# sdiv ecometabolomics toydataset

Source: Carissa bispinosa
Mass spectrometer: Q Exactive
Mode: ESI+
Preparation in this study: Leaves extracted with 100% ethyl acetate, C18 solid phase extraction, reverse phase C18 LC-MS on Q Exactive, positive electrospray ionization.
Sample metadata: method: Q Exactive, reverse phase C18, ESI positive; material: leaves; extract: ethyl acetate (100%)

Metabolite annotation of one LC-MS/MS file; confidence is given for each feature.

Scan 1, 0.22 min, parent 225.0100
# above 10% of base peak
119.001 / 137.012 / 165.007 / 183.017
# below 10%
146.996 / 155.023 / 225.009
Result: Ion formula probably C7H10KN2O2S+. (p = 0.85).
Peak formulas, by exact mass: 119.001 C4H4KN2+; 137.012 C4H6KN2O+ (C3H4OS lost); 146.996 C5H4KN2O+ (C2H6OS lost); 155.023 C4H8KN2O2+ (C3H2S lost); 165.007 C5H6KN2O2+ (C2H4S lost); 225.009 C7H10KN2O2S+ precursor

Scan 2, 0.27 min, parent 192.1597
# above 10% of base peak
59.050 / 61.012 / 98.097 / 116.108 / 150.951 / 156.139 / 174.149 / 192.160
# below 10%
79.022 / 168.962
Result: C9H21NO3, [M+H]+: Triisopropanolamine or an isomer (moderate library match). CC(O)CN(CC(C)O)CC(C)O.
Peak formulas, by exact mass: 59.050 C3H7O+; 98.097 C6H12N+ (C3H10O3 lost); 116.108 C6H14NO+ (C3H8O2 lost); 156.139 C9H18NO+ (2 H2O lost); 174.149 C9H20NO2+ (H2O lost); 192.160 C9H22NO3+ precursor

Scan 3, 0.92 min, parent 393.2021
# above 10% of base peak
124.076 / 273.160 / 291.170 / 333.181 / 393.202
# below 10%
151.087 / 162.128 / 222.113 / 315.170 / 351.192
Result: Ion C20H29N2O6+, likely [M+H]+ of C20H28N2O6; structure open. (p = 0.90).
Peak formulas, by exact mass: 124.076 C7H10NO+; 151.087 C8H11N2O+; 162.128 C11H16N+; 222.113 C12H16NO3+; 273.160 C16H21N2O2+; 315.170 C18H23N2O3+ (C2H6O3 lost); 333.181 C18H25N2O4+ (C2H4O2 lost); 351.192 C18H27N2O5+ (C2H2O lost); 393.202 C20H29N2O6+ precursor

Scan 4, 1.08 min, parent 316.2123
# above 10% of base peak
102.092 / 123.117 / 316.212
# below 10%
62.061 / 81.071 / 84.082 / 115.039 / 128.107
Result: Ion C16H30NO5+, likely [M+H]+ of C16H29NO5; structure open. Likely class: Fatty Acyls. (p = 0.91).
Peak formulas, by exact mass: 62.061 C2H8NO+; 81.071 C6H9+; 84.082 C5H10N+; 102.092 C5H12NO+; 115.039 C5H7O3+; 123.117 C9H15+; 128.107 C7H14NO+; 316.212 C16H30NO5+ precursor
Structure candidates for C16H29NO5 [M+H]+, most likely first: COC(=O)CCC(=O)OCCN1C(C)(C)CC(O)CC1(C)C, p=0.11; CC1(C)CC(OC(=O)CCCC(=O)O)CC(C)(C)N1CCO (in silico), p=0.03; COC(=O)CCC(=O)OC1CC(C)(C)N(CCO)C(C)(C)C1 (in silico), p=0.03; something else, p=0.83

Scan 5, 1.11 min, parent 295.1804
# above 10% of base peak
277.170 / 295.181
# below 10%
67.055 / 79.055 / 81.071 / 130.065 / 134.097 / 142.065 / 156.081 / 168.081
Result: Putatively cinchonine (C19H22N2O, [M+H]+): C=CC1CN2CCC1CC2C(O)c1ccnc2ccccc12.
Peak formulas, by exact mass: 79.055 C6H7+; 81.071 C6H9+; 130.065 C9H8N+; 134.097 C9H12N+; 156.081 C11H10N+; 168.081 C12H10N+; 277.170 C19H21N2+ (H2O lost); 295.181 C19H23N2O+ precursor

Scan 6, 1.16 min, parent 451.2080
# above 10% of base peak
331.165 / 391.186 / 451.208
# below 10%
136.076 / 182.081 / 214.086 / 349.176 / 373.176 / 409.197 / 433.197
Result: Formula only (level 4): C22H30N2O8, [M+H]+.
Peak formulas, by exact mass: 136.076 C8H10NO+; 182.081 C9H12NO3+; 214.086 C13H12NO2+; 331.165 C18H23N2O4+; 349.176 C18H25N2O5+; 373.176 C20H25N2O5+ (C2H6O3 lost); 391.186 C20H27N2O6+ (C2H4O2 lost); 409.197 C20H29N2O7+ (C2H2O lost); 433.197 C22H29N2O7+ (H2O lost); 451.208 C22H31N2O8+ precursor

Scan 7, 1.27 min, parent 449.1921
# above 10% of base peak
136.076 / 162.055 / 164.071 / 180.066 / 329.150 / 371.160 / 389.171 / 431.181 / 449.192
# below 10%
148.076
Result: Ion formula probably C22H29N2O8+. This ion alone may not settle the call. (p = 0.84).
Peak formulas, by exact mass: 136.076 C8H10NO+; 148.076 C9H10NO+; 162.055 C9H8NO2+; 164.071 C9H10NO2+; 180.066 C9H10NO3+; 329.150 C18H21N2O4+; 371.160 C20H23N2O5+ (C2H6O3 lost); 389.171 C20H25N2O6+ (C2H4O2 lost); 431.181 C22H27N2O7+ (H2O lost); 449.192 C22H29N2O8+ precursor

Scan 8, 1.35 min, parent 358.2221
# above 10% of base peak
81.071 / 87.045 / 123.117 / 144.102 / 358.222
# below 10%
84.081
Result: Composition C18H32NO6+; not identified further. (p = 0.91).
Peak formulas, by exact mass: 81.071 C6H9+; 84.081 C5H10N+; 87.045 C4H7O2+; 123.117 C9H15+; 144.102 C7H14NO2+; 358.222 C18H32NO6+ precursor

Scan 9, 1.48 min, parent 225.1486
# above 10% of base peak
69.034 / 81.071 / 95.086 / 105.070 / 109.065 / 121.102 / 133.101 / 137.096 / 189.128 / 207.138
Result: Ion C13H21O3+, likely [M+H]+ of C13H20O3; structure open. (p = 0.93).
Peak formulas, by exact mass: 69.034 C4H5O+; 81.071 C6H9+; 95.086 C7H11+; 105.070 C8H9+; 109.065 C7H9O+; 121.102 C9H13+; 133.101 C10H13+ (C3H8O3 lost); 137.096 C9H13O+ (C4H8O2 lost); 189.128 C13H17O+ (2 H2O lost); 207.138 C13H19O2+ (H2O lost)

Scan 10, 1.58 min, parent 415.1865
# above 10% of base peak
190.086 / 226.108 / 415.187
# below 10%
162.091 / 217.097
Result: Composition C22H27N2O6+; not identified further. (p = 0.95).
Peak formulas, by exact mass: 162.091 C10H12NO+; 190.086 C11H12NO2+; 217.097 C12H13N2O2+; 226.108 C11H16NO4+; 415.187 C22H27N2O6+ precursor

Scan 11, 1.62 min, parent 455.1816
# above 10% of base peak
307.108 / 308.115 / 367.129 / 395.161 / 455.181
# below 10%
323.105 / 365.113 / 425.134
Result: Composition C24H27N2O7+; not identified further. This ion alone may not settle the call. (p = 0.95).
Peak formulas, by exact mass: 307.108 C18H15N2O3+; 308.115 C15H18NO6+; 323.105 C18H15N2O4+; 367.129 C20H19N2O5+ (C4H8O2 lost); 395.161 C22H23N2O5+ (C2H4O2 lost); 455.181 C24H27N2O7+ precursor

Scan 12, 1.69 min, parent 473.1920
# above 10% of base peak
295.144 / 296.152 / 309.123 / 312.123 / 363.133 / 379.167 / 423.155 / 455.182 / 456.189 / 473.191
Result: Ion C24H29N2O8+, likely [M+H]+ of C24H28N2O8; structure open. (p = 0.99).
Peak formulas, by exact mass: 295.144 C18H19N2O2+; 296.152 C18H20N2O2+•; 309.123 C15H19NO6+•; 312.123 C18H18NO4+; 363.133 C18H21NO7+•; 379.167 C22H23N2O4+ (C2H6O4 lost); 423.155 C23H23N2O6+ (CH6O2 lost); 455.182 C24H27N2O7+ (H2O lost); 456.189 C24H28N2O7+•; 473.191 C24H29N2O8+ precursor

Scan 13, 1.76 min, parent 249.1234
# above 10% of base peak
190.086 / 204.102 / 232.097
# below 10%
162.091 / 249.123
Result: Ion C13H17N2O3+, likely [M+H]+ of C13H16N2O3; structure open. (p = 0.93).
Peak formulas, by exact mass: 162.091 C10H12NO+ (C3H5NO2 lost); 190.086 C11H12NO2+ (C2H5NO lost); 204.102 C12H14NO2+ (CH3NO lost); 232.097 C13H14NO3+ (NH3 lost); 249.123 C13H17N2O3+ precursor
Structure candidates for C13H16N2O3 [M+H]+, most likely first: 2-(5-methoxy-1,3-dimethyl-2-oxoindol-3-yl)acetamide, COc1ccc2c(c1)C(C)(CC(N)=O)C(=O)N2C, p=0.30; something else, p=0.70

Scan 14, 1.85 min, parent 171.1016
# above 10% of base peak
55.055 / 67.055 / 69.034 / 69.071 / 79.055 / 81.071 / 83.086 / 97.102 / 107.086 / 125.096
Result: Composition C9H15O3+; not identified further. (p = 1.00).
Peak formulas, by exact mass: 55.055 C4H7+; 67.055 C5H7+; 69.034 C4H5O+; 69.071 C5H9+; 79.055 C6H7+ (C3H8O3 lost); 81.071 C6H9+ (C3H6O3 lost); 83.086 C6H11+ (C3H4O3 lost); 97.102 C7H13+ (C2H2O3 lost); 107.086 C8H11+ (CH2O2 + H2O lost); 125.096 C8H13O+ (CH2O2 lost)

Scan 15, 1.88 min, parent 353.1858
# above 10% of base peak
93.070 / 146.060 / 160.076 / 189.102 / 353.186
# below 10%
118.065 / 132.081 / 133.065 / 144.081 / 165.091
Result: Composition C21H25N2O3+; not identified further. (p = 0.99).
Peak formulas, by exact mass: 93.070 C7H9+; 118.065 C8H8N+; 132.081 C9H10N+; 133.065 C9H9O+; 144.081 C10H10N+; 146.060 C9H8NO+; 160.076 C10H10NO+; 165.091 C10H13O2+; 189.102 C11H13N2O+; 353.186 C21H25N2O3+ precursor

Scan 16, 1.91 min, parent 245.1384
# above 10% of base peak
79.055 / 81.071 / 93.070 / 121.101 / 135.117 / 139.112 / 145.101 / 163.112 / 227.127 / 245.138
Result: Ion C12H21O5+, likely [M+H]+ of C12H20O5; structure open. (p = 0.93).
Peak formulas, by exact mass: 79.055 C6H7+; 81.071 C6H9+; 93.070 C7H9+; 121.101 C9H13+; 135.117 C10H15+; 139.112 C9H15O+; 145.101 C11H13+; 163.112 C11H15O+ (CH6O4 lost); 245.138 C12H21O5+ precursor
Structure candidates for C12H20O5 [M+H]+, most likely first: Pandangolide 1a, CC1CCCCCC(O)C(=O)C(O)CC(=O)O1, p=0.09; 6-[5-(carboxymethyl)oxolan-2-yl]hexanoic acid, O=C(O)CCCCCC1CCC(CC(=O)O)O1, p=0.05; O=C(O)CCCCCCCC1OC(=O)CC1O, p=0.03; something else, p=0.83

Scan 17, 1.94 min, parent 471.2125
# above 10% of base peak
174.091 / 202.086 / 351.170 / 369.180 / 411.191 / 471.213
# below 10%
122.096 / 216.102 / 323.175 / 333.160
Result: Ion C25H31N2O7+, likely [M+H]+ of C25H30N2O7; structure open. (p = 0.99).
Peak formulas, by exact mass: 122.096 C8H12N+; 174.091 C11H12NO+; 216.102 C13H14NO2+; 323.175 C17H25NO5+•; 333.160 C21H21N2O2+; 351.170 C18H25NO6+•; 369.180 C18H27NO7+•; 411.191 C23H27N2O5+ (C2H4O2 lost); 471.213 C25H31N2O7+ precursor
Structure candidates for C25H30N2O7 [M+H]+, most likely first: CCC12C=CCN3CCC4(c5ccc(OC)cc5N(C=O)C4C(O)(C(=O)OC)C1OC(C)=O)C32, p=0.45; CCC12CCN3C(=O)CCC45c6ccc(OC)cc6N(C)C4C(C(=O)OC)(OC315)C2OC(C)=O, p=0.07; something else, p=0.48

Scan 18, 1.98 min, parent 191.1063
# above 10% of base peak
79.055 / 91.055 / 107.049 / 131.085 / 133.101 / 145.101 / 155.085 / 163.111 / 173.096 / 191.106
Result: Composition C12H15O2+; not identified further. (p = 1.00).
Peak formulas, by exact mass: 79.055 C6H7+; 91.055 C7H7+; 107.049 C7H7O+ (C5H8O lost); 131.085 C10H11+ (C2H4O2 lost); 133.101 C10H13+ (C2H2O2 lost); 145.101 C11H13+ (CH2O2 lost); 155.085 C12H11+ (2 H2O lost); 163.111 C11H15O+ (CO lost); 173.096 C12H13O+ (H2O lost); 191.106 C12H15O2+ precursor

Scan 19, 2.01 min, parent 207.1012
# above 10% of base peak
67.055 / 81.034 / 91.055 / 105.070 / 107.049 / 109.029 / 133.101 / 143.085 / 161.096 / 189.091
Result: Composition C12H15O3+; not identified further. (p = 1.00).
Peak formulas, by exact mass: 67.055 C5H7+; 81.034 C5H5O+; 91.055 C7H7+; 105.070 C8H9+; 107.049 C7H7O+; 109.029 C6H5O2+ (C6H10O lost); 133.101 C10H13+ (C2H2O3 lost); 143.085 C11H11+ (CH2O2 + H2O lost); 161.096 C11H13O+ (CH2O2 lost); 189.091 C12H13O2+ (H2O lost)

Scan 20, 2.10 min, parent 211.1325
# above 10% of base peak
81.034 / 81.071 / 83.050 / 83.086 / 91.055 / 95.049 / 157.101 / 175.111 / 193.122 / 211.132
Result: Composition C12H19O3+; not identified further. (p = 1.00).
Peak formulas, by exact mass: 81.034 C5H5O+; 81.071 C6H9+; 83.050 C5H7O+; 83.086 C6H11+; 91.055 C7H7+; 95.049 C6H7O+; 157.101 C12H13+ (3 H2O lost); 211.132 C12H19O3+ precursor
Structure candidates for C12H18O3 [M+H]+, most likely first: 2-furan-octanoic acid, O=C(O)CCCCCCCc1ccco1, p=0.29; something else, p=0.71

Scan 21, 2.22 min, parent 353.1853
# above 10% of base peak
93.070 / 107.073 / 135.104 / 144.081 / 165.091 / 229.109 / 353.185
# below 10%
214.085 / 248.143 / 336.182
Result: Ion C21H25N2O3+, likely [M+H]+ of C21H24N2O3; structure open. (p = 0.98).
Peak formulas, by exact mass: 93.070 C7H9+; 107.073 C7H9N+•; 135.104 C9H13N+•; 144.081 C10H10N+; 165.091 C10H13O2+; 353.185 C21H25N2O3+ precursor

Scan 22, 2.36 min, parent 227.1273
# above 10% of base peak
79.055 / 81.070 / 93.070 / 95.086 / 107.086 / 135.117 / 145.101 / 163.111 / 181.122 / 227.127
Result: Ion C12H19O4+, likely [M+H]+ of C12H18O4; structure open. (p = 0.92).
Peak formulas, by exact mass: 79.055 C6H7+; 81.070 C6H9+; 93.070 C7H9+; 95.086 C7H11+; 107.086 C8H11+; 135.117 C10H15+ (C2H4O4 lost); 145.101 C11H13+ (CH6O4 lost); 163.111 C11H15O+ (CH2O2 + H2O lost); 227.127 C12H19O4+ precursor

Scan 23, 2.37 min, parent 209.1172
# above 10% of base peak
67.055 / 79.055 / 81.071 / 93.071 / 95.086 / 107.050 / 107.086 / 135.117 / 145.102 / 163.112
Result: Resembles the [M+H]+ spectrum of Dihydroactinidiolide (CC1(C)CCCC2(C)OC(=O)C=C12, m/z 181.1223); the precursor differs by +CO. Likely C12H16O3, observed as [M+H]+. Treat the relationship as a lead only.
Peak formulas, by exact mass: 67.055 C5H7+; 79.055 C6H7+; 81.071 C6H9+; 93.071 C7H9+; 95.086 C7H11+; 107.050 C7H7O+; 107.086 C8H11+; 135.117 C10H15+ (C2H2O3 lost); 145.102 C11H13+ (CH2O2 + H2O lost); 163.112 C11H15O+ (CH2O2 lost)

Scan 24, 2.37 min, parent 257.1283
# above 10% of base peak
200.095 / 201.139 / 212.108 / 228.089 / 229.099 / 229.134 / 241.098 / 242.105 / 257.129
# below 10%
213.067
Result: Composition C15H17N2O2+; not identified further. (p = 1.00).
Peak formulas, by exact mass: 200.095 C12H12N2O+•; 201.139 C13H17N2+ (C2O2 lost); 212.108 C14H14NO+ (CH3NO lost); 213.067 C12H9N2O2+ (C3H8 lost); 228.089 C13H12N2O2+•; 229.099 C13H13N2O2+ (C2H4 lost); 229.134 C14H17N2O+ (CO lost); 241.098 C14H13N2O2+ (CH4 lost); 242.105 C14H14N2O2+•; 257.129 C15H17N2O2+ precursor

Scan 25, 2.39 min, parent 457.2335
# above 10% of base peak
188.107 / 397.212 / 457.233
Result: Putatively Vindoline (C25H32N2O6, [M+H]+): CCC12C=CCN3CCC4(c5ccc(OC)cc5N(C)C4C(O)(C(=O)OC)C1OC(C)=O)C32.
Peak formulas, by exact mass: 188.107 C12H14NO+; 397.212 C23H29N2O4+ (C2H4O2 lost); 457.233 C25H33N2O6+ precursor

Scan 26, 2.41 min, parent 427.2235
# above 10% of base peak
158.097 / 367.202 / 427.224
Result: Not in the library, but it fragments like Vindoline (CCC12C=CCN3CCC4(c5ccc(OC)cc5N(C)C4C(O)(C(=O)OC)C1OC(C)=O)C32) offset by -30.0106 = -CH2O. That gives C24H30N2O5 ([M+H]+).
Peak formulas, by exact mass: 158.097 C11H12N+; 367.202 C22H27N2O3+ (C2H4O2 lost); 427.224 C24H31N2O5+ precursor

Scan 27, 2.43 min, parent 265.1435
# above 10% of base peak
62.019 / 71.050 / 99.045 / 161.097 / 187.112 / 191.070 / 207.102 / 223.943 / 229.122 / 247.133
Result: Composition C15H21O4+; not identified further. (p = 1.00).
Peak formulas, by exact mass: 71.050 C4H7O+; 99.045 C5H7O2+; 161.097 C11H13O+; 187.112 C13H15O+ (C2H6O3 lost); 191.070 C11H11O3+ (C4H10O lost); 207.102 C12H15O3+ (C3H6O lost); 229.122 C15H17O2+ (2 H2O lost); 247.133 C15H19O3+ (H2O lost)

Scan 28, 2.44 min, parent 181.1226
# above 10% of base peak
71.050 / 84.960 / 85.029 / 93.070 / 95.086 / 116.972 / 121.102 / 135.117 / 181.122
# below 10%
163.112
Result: Composition C11H17O2+; not identified further. (p = 1.00).
Peak formulas, by exact mass: 71.050 C4H7O+; 85.029 C4H5O2+ (C7H12 lost); 93.070 C7H9+ (C4H8O2 lost); 95.086 C7H11+ (C4H6O2 lost); 121.102 C9H13+ (C2H4O2 lost); 135.117 C10H15+ (CH2O2 lost); 163.112 C11H15O+ (H2O lost); 181.122 C11H17O2+ precursor

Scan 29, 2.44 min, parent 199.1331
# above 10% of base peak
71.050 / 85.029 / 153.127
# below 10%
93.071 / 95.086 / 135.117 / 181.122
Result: Composition C11H19O3+; not identified further. (p = 1.00).
Peak formulas, by exact mass: 71.050 C4H7O+; 85.029 C4H5O2+; 93.071 C7H9+; 95.086 C7H11+; 135.117 C10H15+ (CH2O2 + H2O lost); 153.127 C10H17O+ (CH2O2 lost); 181.122 C11H17O2+ (H2O lost)

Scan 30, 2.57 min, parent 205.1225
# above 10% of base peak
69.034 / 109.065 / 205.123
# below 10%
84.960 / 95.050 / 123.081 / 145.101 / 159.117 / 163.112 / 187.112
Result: Composition C13H17O2+; not identified further. (p = 1.00).
Peak formulas, by exact mass: 69.034 C4H5O+; 95.050 C6H7O+; 109.065 C7H9O+ (C6H8O lost); 123.081 C8H11O+ (C5H6O lost); 145.101 C11H13+ (C2H4O2 lost); 159.117 C12H15+ (CH2O2 lost); 163.112 C11H15O+ (C2H2O lost); 187.112 C13H15O+ (H2O lost); 205.123 C13H17O2+ precursor

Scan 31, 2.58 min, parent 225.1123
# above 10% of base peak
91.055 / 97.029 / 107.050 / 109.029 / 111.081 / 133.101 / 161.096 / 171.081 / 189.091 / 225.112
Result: Ion C12H17O4+, likely [M+H]+ of C12H16O4; structure open. (p = 0.88).
Peak formulas, by exact mass: 91.055 C7H7+; 97.029 C5H5O2+; 107.050 C7H7O+; 109.029 C6H5O2+; 111.081 C7H11O+; 133.101 C10H13+ (C2H4O4 lost); 161.096 C11H13O+ (CH2O2 + H2O lost); 171.081 C12H11O+ (3 H2O lost); 189.091 C12H13O2+ (2 H2O lost); 225.112 C12H17O4+ precursor
Structure candidates for C12H16O4 [M+H]+, most likely first: 7-(2,5-dioxocyclopent-3-en-1-yl)heptanoic acid, O=C(O)CCCCCCC1C(=O)C=CC1=O, p=0.20; something else, p=0.80

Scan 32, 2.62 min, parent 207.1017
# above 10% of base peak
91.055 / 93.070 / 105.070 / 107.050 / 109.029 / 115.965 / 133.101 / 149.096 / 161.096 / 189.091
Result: Composition C12H15O3+; not identified further. (p = 1.00).
Peak formulas, by exact mass: 91.055 C7H7+; 93.070 C7H9+; 105.070 C8H9+; 107.050 C7H7O+; 109.029 C6H5O2+ (C6H10O lost); 133.101 C10H13+ (C2H2O3 lost); 149.096 C10H13O+ (C2H2O2 lost); 161.096 C11H13O+ (CH2O2 lost); 189.091 C12H13O2+ (H2O lost)

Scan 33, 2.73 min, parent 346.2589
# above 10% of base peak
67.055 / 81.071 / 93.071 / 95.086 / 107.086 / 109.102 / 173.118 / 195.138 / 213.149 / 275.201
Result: Ion C18H36NO5+, likely [M+NH4]+ of C18H32O5; structure open. (p = 0.97).
Peak formulas, by exact mass: 67.055 C5H7+; 81.071 C6H9+; 93.071 C7H9+; 95.086 C7H11+; 107.086 C8H11+; 109.102 C8H13+; 173.118 C9H17O3+; 213.149 C12H21O3+; 275.201 C18H27O2+ (H9NO3 lost)

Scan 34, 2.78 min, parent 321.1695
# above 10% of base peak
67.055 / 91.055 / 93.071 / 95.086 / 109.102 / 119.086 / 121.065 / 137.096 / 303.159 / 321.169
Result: Ion C18H25O5+, likely [M+H]+ of C18H24O5; structure open. (p = 0.79).
Peak formulas, by exact mass: 67.055 C5H7+; 91.055 C7H7+; 93.071 C7H9+; 95.086 C7H11+; 109.102 C8H13+; 119.086 C9H11+; 121.065 C8H9O+; 137.096 C9H13O+; 303.159 C18H23O4+ (H2O lost); 321.169 C18H25O5+ precursor

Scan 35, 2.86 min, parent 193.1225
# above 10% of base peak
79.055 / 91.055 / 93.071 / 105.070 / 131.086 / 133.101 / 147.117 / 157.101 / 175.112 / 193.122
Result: Composition C12H17O2+; not identified further. (p = 1.00).
Peak formulas, by exact mass: 79.055 C6H7+; 91.055 C7H7+; 93.071 C7H9+; 105.070 C8H9+ (C4H8O2 lost); 131.086 C10H11+ (C2H6O2 lost); 133.101 C10H13+ (C2H4O2 lost); 147.117 C11H15+ (CH2O2 lost); 157.101 C12H13+ (2 H2O lost); 175.112 C12H15O+ (H2O lost); 193.122 C12H17O2+ precursor

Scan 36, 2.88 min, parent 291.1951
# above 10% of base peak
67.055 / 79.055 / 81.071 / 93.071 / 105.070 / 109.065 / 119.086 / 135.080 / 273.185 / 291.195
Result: Level 3: related to the [M+H-H2O]+ ion of Prostaglandin A1, CCCCCC(O)C=CC1C=CC(=O)C1CCCCCCC(=O)O, with -C2H4 (-28.0313 Da). Ion formula C18H27O3+. Treat the relationship as a lead only.
Peak formulas, by exact mass: 67.055 C5H7+; 79.055 C6H7+; 81.071 C6H9+; 93.071 C7H9+; 105.070 C8H9+; 109.065 C7H9O+; 119.086 C9H11+; 135.080 C9H11O+; 273.185 C18H25O2+ (H2O lost); 291.195 C18H27O3+ precursor

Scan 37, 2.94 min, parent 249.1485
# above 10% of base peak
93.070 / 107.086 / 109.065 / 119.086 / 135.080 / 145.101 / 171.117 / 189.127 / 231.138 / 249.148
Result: Composition C15H21O3+; not identified further. (p = 1.00).
Peak formulas, by exact mass: 93.070 C7H9+; 107.086 C8H11+; 109.065 C7H9O+; 119.086 C9H11+; 135.080 C9H11O+; 145.101 C11H13+; 171.117 C13H15+ (C2H6O3 lost); 189.127 C13H17O+ (C2H4O2 lost); 249.148 C15H21O3+ precursor

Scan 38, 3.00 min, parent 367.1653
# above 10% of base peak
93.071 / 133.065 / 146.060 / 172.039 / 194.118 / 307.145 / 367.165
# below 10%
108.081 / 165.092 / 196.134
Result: Ion C21H23N2O4+, likely [M+H]+ of C21H22N2O4; structure open. (p = 0.94).
Peak formulas, by exact mass: 93.071 C7H9+; 108.081 C7H10N+; 133.065 C9H9O+; 146.060 C9H8NO+; 165.092 C10H13O2+; 172.039 C10H6NO2+; 194.118 C11H16NO2+; 196.134 C11H18NO2+; 307.145 C19H19N2O2+ (C2H4O2 lost); 367.165 C21H23N2O4+ precursor
